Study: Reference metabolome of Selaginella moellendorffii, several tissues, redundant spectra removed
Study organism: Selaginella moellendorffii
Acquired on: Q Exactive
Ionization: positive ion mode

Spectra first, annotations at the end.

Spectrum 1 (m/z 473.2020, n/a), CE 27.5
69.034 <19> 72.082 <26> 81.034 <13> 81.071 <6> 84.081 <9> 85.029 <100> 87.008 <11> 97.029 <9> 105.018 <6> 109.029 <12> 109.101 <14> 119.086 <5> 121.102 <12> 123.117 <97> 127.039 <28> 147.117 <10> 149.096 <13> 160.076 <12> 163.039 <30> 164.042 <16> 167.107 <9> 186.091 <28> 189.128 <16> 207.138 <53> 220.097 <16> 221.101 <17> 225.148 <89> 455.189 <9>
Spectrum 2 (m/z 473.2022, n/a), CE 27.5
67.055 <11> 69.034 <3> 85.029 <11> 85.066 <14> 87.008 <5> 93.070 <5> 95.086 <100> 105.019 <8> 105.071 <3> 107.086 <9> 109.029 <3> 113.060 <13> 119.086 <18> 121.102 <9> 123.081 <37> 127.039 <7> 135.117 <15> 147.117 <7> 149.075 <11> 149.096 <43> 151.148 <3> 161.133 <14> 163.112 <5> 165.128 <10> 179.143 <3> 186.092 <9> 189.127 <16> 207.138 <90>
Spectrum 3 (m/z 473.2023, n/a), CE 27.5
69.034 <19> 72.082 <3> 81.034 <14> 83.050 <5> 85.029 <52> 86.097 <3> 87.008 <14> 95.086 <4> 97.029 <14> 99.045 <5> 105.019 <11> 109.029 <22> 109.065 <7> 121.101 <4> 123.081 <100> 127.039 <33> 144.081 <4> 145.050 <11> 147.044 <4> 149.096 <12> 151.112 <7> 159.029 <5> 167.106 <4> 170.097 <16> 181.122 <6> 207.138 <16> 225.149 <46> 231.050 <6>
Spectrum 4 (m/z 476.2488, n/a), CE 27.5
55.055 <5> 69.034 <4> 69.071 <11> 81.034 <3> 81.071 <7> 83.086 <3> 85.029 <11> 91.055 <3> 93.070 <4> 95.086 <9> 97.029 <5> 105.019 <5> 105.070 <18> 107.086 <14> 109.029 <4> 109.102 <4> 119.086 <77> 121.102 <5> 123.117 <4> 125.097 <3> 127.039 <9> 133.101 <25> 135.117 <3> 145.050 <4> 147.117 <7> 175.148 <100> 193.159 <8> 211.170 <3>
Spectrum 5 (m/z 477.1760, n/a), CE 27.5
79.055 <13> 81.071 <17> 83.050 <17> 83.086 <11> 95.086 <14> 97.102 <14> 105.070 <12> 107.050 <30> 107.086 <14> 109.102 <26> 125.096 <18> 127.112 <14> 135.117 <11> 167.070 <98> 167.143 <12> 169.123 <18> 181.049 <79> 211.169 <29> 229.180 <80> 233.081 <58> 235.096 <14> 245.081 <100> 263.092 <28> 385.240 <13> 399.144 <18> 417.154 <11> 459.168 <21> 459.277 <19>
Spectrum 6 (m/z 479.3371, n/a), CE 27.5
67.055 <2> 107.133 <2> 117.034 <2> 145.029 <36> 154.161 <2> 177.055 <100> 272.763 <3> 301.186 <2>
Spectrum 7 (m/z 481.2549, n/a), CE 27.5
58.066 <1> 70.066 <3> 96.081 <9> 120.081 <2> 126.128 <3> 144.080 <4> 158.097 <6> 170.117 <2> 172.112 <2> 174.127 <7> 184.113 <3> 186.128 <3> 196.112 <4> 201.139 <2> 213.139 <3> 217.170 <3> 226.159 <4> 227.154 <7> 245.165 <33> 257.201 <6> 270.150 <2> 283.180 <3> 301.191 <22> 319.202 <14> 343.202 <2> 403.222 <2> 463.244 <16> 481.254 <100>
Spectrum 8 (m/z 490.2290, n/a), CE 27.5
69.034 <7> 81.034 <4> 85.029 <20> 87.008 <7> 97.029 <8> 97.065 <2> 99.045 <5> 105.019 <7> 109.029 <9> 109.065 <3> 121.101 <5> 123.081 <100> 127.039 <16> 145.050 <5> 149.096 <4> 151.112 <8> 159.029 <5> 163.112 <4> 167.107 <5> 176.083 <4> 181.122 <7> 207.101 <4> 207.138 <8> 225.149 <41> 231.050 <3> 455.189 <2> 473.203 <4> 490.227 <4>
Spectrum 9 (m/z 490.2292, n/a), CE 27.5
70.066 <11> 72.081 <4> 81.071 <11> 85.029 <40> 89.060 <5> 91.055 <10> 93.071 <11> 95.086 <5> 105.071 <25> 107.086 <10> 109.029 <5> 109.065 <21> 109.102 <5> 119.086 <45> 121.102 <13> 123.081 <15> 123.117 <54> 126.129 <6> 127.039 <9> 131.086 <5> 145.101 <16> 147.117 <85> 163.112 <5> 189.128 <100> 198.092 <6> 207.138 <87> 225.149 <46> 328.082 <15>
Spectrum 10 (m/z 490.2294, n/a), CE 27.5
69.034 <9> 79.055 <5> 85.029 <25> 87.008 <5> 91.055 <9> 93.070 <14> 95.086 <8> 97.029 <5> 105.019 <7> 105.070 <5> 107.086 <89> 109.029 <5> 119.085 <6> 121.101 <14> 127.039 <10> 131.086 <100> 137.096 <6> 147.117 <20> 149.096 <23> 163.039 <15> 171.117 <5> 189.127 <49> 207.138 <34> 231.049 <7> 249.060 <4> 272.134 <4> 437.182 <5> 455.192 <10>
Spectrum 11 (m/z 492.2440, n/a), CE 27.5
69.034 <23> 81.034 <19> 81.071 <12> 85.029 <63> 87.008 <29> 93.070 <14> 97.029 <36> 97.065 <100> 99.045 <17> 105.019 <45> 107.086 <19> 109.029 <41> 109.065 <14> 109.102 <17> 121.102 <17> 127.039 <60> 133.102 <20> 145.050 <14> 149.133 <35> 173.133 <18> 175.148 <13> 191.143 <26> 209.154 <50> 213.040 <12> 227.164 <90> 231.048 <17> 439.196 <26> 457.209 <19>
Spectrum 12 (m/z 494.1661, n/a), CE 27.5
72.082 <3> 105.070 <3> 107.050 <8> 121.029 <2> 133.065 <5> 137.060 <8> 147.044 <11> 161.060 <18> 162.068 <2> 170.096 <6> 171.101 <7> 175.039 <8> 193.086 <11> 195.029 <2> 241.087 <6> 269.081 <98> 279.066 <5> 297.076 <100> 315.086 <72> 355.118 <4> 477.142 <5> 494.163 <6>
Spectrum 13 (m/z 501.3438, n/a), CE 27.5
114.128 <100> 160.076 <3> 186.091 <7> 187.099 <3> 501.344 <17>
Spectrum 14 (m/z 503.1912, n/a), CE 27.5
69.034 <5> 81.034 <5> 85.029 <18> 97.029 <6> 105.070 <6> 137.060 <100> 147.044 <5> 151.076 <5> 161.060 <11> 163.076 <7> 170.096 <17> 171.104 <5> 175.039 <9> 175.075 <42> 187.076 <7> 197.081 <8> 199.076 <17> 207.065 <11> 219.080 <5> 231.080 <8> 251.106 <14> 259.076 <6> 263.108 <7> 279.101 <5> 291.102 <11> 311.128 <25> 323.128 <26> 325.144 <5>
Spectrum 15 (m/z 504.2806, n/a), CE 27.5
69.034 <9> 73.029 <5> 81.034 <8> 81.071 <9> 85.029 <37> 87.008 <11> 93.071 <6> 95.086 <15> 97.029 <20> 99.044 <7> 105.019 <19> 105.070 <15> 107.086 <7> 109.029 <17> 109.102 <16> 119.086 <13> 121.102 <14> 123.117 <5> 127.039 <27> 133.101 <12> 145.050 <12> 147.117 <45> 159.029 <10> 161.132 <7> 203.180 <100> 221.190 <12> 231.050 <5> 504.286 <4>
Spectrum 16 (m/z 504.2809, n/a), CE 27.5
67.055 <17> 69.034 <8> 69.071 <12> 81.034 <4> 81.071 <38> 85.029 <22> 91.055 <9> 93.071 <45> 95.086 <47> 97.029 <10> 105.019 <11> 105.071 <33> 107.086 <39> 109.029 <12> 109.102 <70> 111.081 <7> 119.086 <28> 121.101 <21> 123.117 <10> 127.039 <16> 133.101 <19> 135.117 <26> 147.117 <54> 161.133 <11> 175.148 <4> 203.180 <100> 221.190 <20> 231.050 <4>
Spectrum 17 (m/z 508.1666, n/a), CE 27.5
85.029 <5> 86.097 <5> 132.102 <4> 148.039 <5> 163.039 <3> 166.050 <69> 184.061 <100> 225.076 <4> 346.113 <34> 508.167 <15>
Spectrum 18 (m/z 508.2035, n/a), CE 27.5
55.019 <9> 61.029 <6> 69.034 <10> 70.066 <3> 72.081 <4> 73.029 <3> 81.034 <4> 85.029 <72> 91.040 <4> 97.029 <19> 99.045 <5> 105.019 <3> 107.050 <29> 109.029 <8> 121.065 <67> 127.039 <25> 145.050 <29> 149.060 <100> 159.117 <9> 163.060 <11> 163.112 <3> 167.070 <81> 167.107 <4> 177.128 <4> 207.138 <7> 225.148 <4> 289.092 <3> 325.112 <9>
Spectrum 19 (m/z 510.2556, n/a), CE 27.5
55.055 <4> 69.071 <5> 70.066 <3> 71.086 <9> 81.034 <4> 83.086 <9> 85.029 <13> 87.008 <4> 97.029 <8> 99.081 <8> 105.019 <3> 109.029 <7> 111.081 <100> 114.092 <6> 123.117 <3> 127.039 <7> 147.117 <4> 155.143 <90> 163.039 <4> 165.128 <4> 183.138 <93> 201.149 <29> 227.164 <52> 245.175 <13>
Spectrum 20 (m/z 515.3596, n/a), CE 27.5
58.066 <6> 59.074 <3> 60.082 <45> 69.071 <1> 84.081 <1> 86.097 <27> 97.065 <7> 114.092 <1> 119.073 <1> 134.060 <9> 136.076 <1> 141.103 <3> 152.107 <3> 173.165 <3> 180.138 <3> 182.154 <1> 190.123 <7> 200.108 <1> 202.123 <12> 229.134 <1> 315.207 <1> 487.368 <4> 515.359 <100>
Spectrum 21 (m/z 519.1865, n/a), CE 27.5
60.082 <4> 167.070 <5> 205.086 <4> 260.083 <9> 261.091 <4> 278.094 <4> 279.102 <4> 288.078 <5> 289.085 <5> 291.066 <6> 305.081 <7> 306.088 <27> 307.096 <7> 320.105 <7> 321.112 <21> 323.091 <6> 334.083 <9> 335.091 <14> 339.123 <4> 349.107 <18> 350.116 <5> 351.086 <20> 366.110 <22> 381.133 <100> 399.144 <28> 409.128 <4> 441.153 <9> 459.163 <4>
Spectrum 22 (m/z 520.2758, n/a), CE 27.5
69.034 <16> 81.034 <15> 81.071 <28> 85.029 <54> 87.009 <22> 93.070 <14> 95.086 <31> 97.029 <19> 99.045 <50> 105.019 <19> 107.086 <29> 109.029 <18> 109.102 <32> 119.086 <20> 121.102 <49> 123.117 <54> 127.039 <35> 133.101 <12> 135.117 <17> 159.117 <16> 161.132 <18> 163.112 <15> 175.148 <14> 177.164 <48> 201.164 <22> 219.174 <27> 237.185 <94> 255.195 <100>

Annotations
1 (473.2020): C22H33O11+; most likely C22H32O11 as [M+H]+. No structure assigned.
Peak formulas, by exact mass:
  69.034 C4H5O+
  81.034 C5H5O+
  81.071 C6H9+
  85.029 C4H5O2+
  87.008 C3H3O3+
  97.029 C5H5O2+
  105.018 C3H5O4+
  109.029 C6H5O2+
  109.101 C8H13+
  119.086 C9H11+
  121.102 C9H13+
  123.117 C9H15+
  127.039 C6H7O3+
  147.117 C11H15+
  149.096 C10H13O+
  163.039 C9H7O3+
  167.107 C10H15O2+
  189.128 C13H17O+
  207.138 C13H19O2+
  225.148 C13H21O3+
2 (473.2022): The ion is C22H33O11+.
Peak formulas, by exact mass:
  67.055 C5H7+
  85.029 C4H5O2+
  85.066 C5H9O+
  87.008 C3H3O3+
  93.070 C7H9+
  95.086 C7H11+
  105.019 C3H5O4+
  107.086 C8H11+
  113.060 C6H9O2+
  119.086 C9H11+
  121.102 C9H13+
  123.081 C8H11O+
  127.039 C6H7O3+
  135.117 C10H15+
  147.117 C11H15+
  149.096 C10H13O+
  161.133 C12H17+
  163.112 C11H15O+
  165.128 C11H17O+
  189.127 C13H17O+
  207.138 C13H19O2+
3 (473.2023): C22H33O11+; most likely C22H32O11 as [M+H]+. No structure assigned. Confidence 0.91.
Peak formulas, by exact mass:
  69.034 C4H5O+
  81.034 C5H5O+
  83.050 C5H7O+
  85.029 C4H5O2+
  87.008 C3H3O3+
  97.029 C5H5O2+
  99.045 C5H7O2+
  105.019 C3H5O4+
  109.029 C6H5O2+
  109.065 C7H9O+
  121.101 C9H13+
  123.081 C8H11O+
  127.039 C6H7O3+
  145.050 C6H9O4+
  147.044 C9H7O2+
  149.096 C10H13O+
  151.112 C10H15O+
  159.029 C6H7O5+
  181.122 C11H17O2+
  207.138 C13H19O2+
  225.149 C13H21O3+
  231.050 C9H11O7+
4 (476.2488): C22H38NO10+; most likely C22H34O10 as [M+NH4]+. No structure assigned. Class: Prenol lipids. Confidence 0.98.
Peak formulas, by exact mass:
  55.055 C4H7+
  69.071 C5H9+
  81.071 C6H9+
  85.029 C4H5O2+
  95.086 C7H11+
  97.029 C5H5O2+
  105.019 C3H5O4+
  105.070 C8H9+
  107.086 C8H11+
  109.029 C6H5O2+
  109.102 C8H13+
  119.086 C9H11+
  121.102 C9H13+
  123.117 C9H15+
  127.039 C6H7O3+
  133.101 C10H13+
  147.117 C11H15+
  175.148 C13H19+
  193.159 C13H21O+
5 (477.1760): C24H29O10+; most likely C24H28O10 as [M+H]+. No structure assigned.
Chance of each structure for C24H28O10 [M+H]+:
  COc1cc(C(=O)C2COC(c3cc(OC)c(O)c(OC)c3)C2COC(C)=O)cc(OC)c1O (in silico) 0.05
  COc1cc(C2OCC3(OC(C)=O)C(c4cc(OC)c(O)c(OC)c4)OCC23)cc(OC)c1O (in silico) 0.05
  COc1cc(C2OC(c3cc(OC)c4c(c3)OCO4)C(COC(C)=O)C2CO)cc(OC)c1O 0.04
  COc1cc(C2OC(c3cc(OC)c4c(c3)OCO4)C(CO)C2COC(C)=O)cc(OC)c1O 0.04
  something else 0.82
Peak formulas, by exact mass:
  79.055 C6H7+
  81.071 C6H9+
  83.050 C5H7O+
  83.086 C6H11+
  95.086 C7H11+
  97.102 C7H13+
  105.070 C8H9+
  107.050 C7H7O+
  107.086 C8H11+
  109.102 C8H13+
  125.096 C8H13O+
  127.112 C8H15O+
  135.117 C10H15+
  167.070 C9H11O3+
  167.143 C11H19O+
  169.123 C10H17O2+
  181.049 C9H9O4+
  211.169 C13H23O2+
  233.081 C13H13O4+
  235.096 C13H15O4+
  245.081 C14H13O4+
  263.092 C14H15O5+
  399.144 C22H23O7+ (C2H6O3 lost)
  417.154 C22H25O8+ (C2H4O2 lost)
6 (479.3371): The ion is C28H47O6+.
Peak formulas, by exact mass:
  145.029 C9H5O2+
  177.055 C10H9O3+
7 (481.2549): The ion is C24H37N2O8+.
Peak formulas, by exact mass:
  70.066 C4H8N+
  96.081 C6H10N+
  120.081 C8H10N+
  126.128 C8H16N+
  144.080 C10H10N+
  158.097 C11H12N+
  170.117 C9H16NO2+
  172.112 C12H14N+
  174.127 C12H16N+
  184.113 C13H14N+
  186.128 C13H16N+
  196.112 C14H14N+
  201.139 C13H17N2+
  213.139 C14H17N2+
  217.170 C14H21N2+
  226.159 C16H20N+
  227.154 C15H19N2+
  245.165 C15H21N2O+
  257.201 C17H25N2+
  270.150 C17H20NO2+
  283.180 C18H23N2O+
  301.191 C18H25N2O2+
  319.202 C18H27N2O3+
  343.202 C20H27N2O3+
  463.244 C24H35N2O7+ (H2O lost)
  481.254 C24H37N2O8+ (precursor)
8 (490.2290): C22H36NO11+; most likely C22H32O11 as [M+NH4]+. No structure assigned. Confidence 0.98.
Peak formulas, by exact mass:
  69.034 C4H5O+
  81.034 C5H5O+
  85.029 C4H5O2+
  87.008 C3H3O3+
  97.029 C5H5O2+
  99.045 C5H7O2+
  105.019 C3H5O4+
  109.029 C6H5O2+
  121.101 C9H13+
  123.081 C8H11O+
  127.039 C6H7O3+
  145.050 C6H9O4+
  149.096 C10H13O+
  151.112 C10H15O+
  159.029 C6H7O5+
  167.107 C10H15O2+
  181.122 C11H17O2+
  207.138 C13H19O2+
  225.149 C13H21O3+
  490.227 C22H36NO11+ (precursor)
9 (490.2292): C22H36NO11+; most likely C22H32O11 as [M+NH4]+. No structure assigned. Confidence 0.97.
Peak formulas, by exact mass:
  81.071 C6H9+
  85.029 C4H5O2+
  89.060 C4H9O2+
  91.055 C7H7+
  93.071 C7H9+
  95.086 C7H11+
  105.071 C8H9+
  107.086 C8H11+
  109.029 C6H5O2+
  109.065 C7H9O+
  109.102 C8H13+
  119.086 C9H11+
  121.102 C9H13+
  123.081 C8H11O+
  123.117 C9H15+
  127.039 C6H7O3+
  131.086 C10H11+
  145.101 C11H13+
  147.117 C11H15+
  163.112 C11H15O+
  189.128 C13H17O+
  198.092 C13H12NO+
  207.138 C13H19O2+
  225.149 C13H21O3+
10 (490.2294): C22H36NO11+; most likely C22H32O11 as [M+NH4]+. No structure assigned.
Peak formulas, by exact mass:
  69.034 C4H5O+
  79.055 C6H7+
  85.029 C4H5O2+
  87.008 C3H3O3+
  91.055 C7H7+
  93.070 C7H9+
  95.086 C7H11+
  97.029 C5H5O2+
  105.019 C3H5O4+
  105.070 C8H9+
  107.086 C8H11+
  109.029 C6H5O2+
  119.085 C9H11+
  121.101 C9H13+
  127.039 C6H7O3+
  131.086 C10H11+
  137.096 C9H13O+
  147.117 C11H15+
  149.096 C10H13O+
  163.039 C9H7O3+
  171.117 C13H15+
  189.127 C13H17O+
  207.138 C13H19O2+
  231.049 C9H11O7+
  249.060 C9H13O8+
  272.134 C9H22NO8+
  437.182 C22H29O9+ (2 H2O + NH3 lost)
  455.192 C22H31O10+ (H2O + NH3 lost)
11 (492.2440): C22H38NO11+; most likely C22H34O11 as [M+NH4]+. No structure assigned.
Peak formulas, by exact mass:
  69.034 C4H5O+
  81.034 C5H5O+
  81.071 C6H9+
  85.029 C4H5O2+
  87.008 C3H3O3+
  93.070 C7H9+
  97.029 C5H5O2+
  97.065 C6H9O+
  99.045 C5H7O2+
  105.019 C3H5O4+
  107.086 C8H11+
  109.029 C6H5O2+
  109.065 C7H9O+
  109.102 C8H13+
  121.102 C9H13+
  127.039 C6H7O3+
  133.102 C10H13+
  145.050 C6H9O4+
  149.133 C11H17+
  173.133 C13H17+
  175.148 C13H19+
  191.143 C13H19O+
  209.154 C13H21O2+
  213.040 C9H9O6+
  227.164 C13H23O3+
  439.196 C22H31O9+ (2 H2O + NH3 lost)
  457.209 C22H33O10+ (H2O + NH3 lost)
12 (494.1661): C23H28NO11+; most likely C23H24O11 as [M+NH4]+. No structure assigned.
Peak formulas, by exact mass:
  107.050 C7H7O+
  133.065 C9H9O+
  137.060 C8H9O2+
  147.044 C9H7O2+
  161.060 C10H9O2+
  170.096 C12H12N+
  175.039 C10H7O3+
  193.086 C11H13O3+
  241.087 C15H13O3+
  269.081 C16H13O4+
  297.076 C17H13O5+
  315.086 C17H15O6+
  355.118 C20H19O6+
  494.163 C23H28NO11+ (precursor)
13 (501.3438): The ion is C28H45N4O4+.
Peak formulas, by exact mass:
  114.128 C7H16N+
  186.091 C12H12NO+
  501.344 C28H45N4O4+ (precursor)
14 (503.1912): The ion is C26H31O10+.
Peak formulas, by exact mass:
  69.034 C4H5O+
  81.034 C5H5O+
  85.029 C4H5O2+
  97.029 C5H5O2+
  105.070 C8H9+
  137.060 C8H9O2+
  147.044 C9H7O2+
  151.076 C9H11O2+
  161.060 C10H9O2+
  163.076 C10H11O2+
  175.039 C10H7O3+
  175.075 C11H11O2+
  187.076 C12H11O2+
  197.081 C10H13O4+
  199.076 C13H11O2+
  207.065 C11H11O4+
  219.080 C16H11O+
  231.080 C17H11O+
  259.076 C18H11O2+
  263.108 C18H15O2+
  279.101 C18H15O3+
  291.102 C19H15O3+
  311.128 C19H19O4+
  323.128 C20H19O4+
  325.144 C20H21O4+
15 (504.2806): The ion is C24H42NO10+. Class: Prenol lipids. Confidence 1.00.
Peak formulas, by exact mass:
  69.034 C4H5O+
  73.029 C3H5O2+
  81.034 C5H5O+
  81.071 C6H9+
  85.029 C4H5O2+
  87.008 C3H3O3+
  93.071 C7H9+
  95.086 C7H11+
  97.029 C5H5O2+
  99.044 C5H7O2+
  105.019 C3H5O4+
  105.070 C8H9+
  107.086 C8H11+
  109.029 C6H5O2+
  109.102 C8H13+
  119.086 C9H11+
  121.102 C9H13+
  123.117 C9H15+
  127.039 C6H7O3+
  133.101 C10H13+
  145.050 C6H9O4+
  147.117 C11H15+
  159.029 C6H7O5+
  161.132 C12H17+
  203.180 C15H23+
  221.190 C15H25O+
  231.050 C9H11O7+
  504.286 C24H42NO10+ (precursor)
16 (504.2809): C24H42NO10+; most likely C24H38O10 as [M+NH4]+. No structure assigned. Class: Prenol lipids. Confidence 0.98.
Peak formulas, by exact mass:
  67.055 C5H7+
  69.034 C4H5O+
  69.071 C5H9+
  81.071 C6H9+
  85.029 C4H5O2+
  91.055 C7H7+
  93.071 C7H9+
  95.086 C7H11+
  97.029 C5H5O2+
  105.019 C3H5O4+
  105.071 C8H9+
  107.086 C8H11+
  109.029 C6H5O2+
  109.102 C8H13+
  111.081 C7H11O+
  119.086 C9H11+
  121.101 C9H13+
  123.117 C9H15+
  127.039 C6H7O3+
  133.101 C10H13+
  135.117 C10H15+
  147.117 C11H15+
  161.133 C12H17+
  203.180 C15H23+
  221.190 C15H25O+
  231.050 C9H11O7+
17 (508.1666): The ion is C20H30NO14+.
Peak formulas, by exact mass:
  85.029 C4H5O2+
  86.097 C5H12N+
  132.102 C6H14NO2+
  148.039 C8H6NO2+
  166.050 C8H8NO3+
  184.061 C8H10NO4+
  346.113 C14H20NO9+
  508.167 C20H30NO14+ (precursor)
18 (508.2035): C21H34NO13+; most likely C21H30O13 as [M+NH4]+. No structure assigned.
Peak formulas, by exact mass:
  55.019 C3H3O+
  61.029 C2H5O2+
  69.034 C4H5O+
  81.034 C5H5O+
  85.029 C4H5O2+
  97.029 C5H5O2+
  99.045 C5H7O2+
  107.050 C7H7O+
  109.029 C6H5O2+
  121.065 C8H9O+
  127.039 C6H7O3+
  145.050 C6H9O4+
  149.060 C9H9O2+
  159.117 C12H15+
  163.060 C6H11O5+
  167.070 C9H11O3+
  177.128 C12H17O+
  207.138 C13H19O2+
  225.148 C13H21O3+
19 (510.2556): C22H40NO12+; most likely C22H36O12 as [M+NH4]+. No structure assigned. Confidence 0.98.
Peak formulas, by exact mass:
  55.055 C4H7+
  69.071 C5H9+
  71.086 C5H11+
  83.086 C6H11+
  85.029 C4H5O2+
  97.029 C5H5O2+
  99.081 C6H11O+
  109.029 C6H5O2+
  111.081 C7H11O+
  127.039 C6H7O3+
  155.143 C10H19O+
  165.128 C11H17O+
  183.138 C11H19O2+
  201.149 C11H21O3+
  227.164 C13H23O3+
  245.175 C13H25O4+
20 (515.3596): The ion is C29H47N4O4+. Class: Carboxylic acids and derivatives. Confidence 0.97.
Peak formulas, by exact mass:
  58.066 C3H8N+
  60.082 C3H10N+
  86.097 C5H12N+
  97.065 C6H9O+
  134.060 C8H8NO+
  141.103 C7H13N2O+
  152.107 C9H14NO+
  173.165 C9H21N2O+
  180.138 C11H18NO+
  190.123 C12H16NO+
  202.123 C13H16NO+
  515.359 C29H47N4O4+ (precursor)
21 (519.1865): C26H31O11+; most likely C26H30O11 as [M+H]+. No structure assigned. Confidence 0.98.
Peak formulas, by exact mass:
  167.070 C9H11O3+
  261.091 C18H13O2+
  279.102 C18H15O3+
  306.088 C19H14O4+•
  307.096 C19H15O4+
  321.112 C20H17O4+
  323.091 C19H15O5+
  366.110 C21H18O6+•
  381.133 C22H21O6+
  399.144 C22H23O7+
22 (520.2758): C24H42NO11+; most likely C24H38O11 as [M+NH4]+. No structure assigned. Confidence 0.97.
Peak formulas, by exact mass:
  69.034 C4H5O+
  81.034 C5H5O+
  81.071 C6H9+
  85.029 C4H5O2+
  87.009 C3H3O3+
  93.070 C7H9+
  95.086 C7H11+
  97.029 C5H5O2+
  99.045 C5H7O2+
  105.019 C3H5O4+
  107.086 C8H11+
  109.029 C6H5O2+
  109.102 C8H13+
  119.086 C9H11+
  121.102 C9H13+
  123.117 C9H15+
  127.039 C6H7O3+
  133.101 C10H13+
  135.117 C10H15+
  159.117 C12H15+
  161.132 C12H17+
  163.112 C11H15O+
  175.148 C13H19+
  177.164 C13H21+
  201.164 C15H21+
  219.174 C15H23O+
  237.185 C15H25O2+
  255.195 C15H27O3+
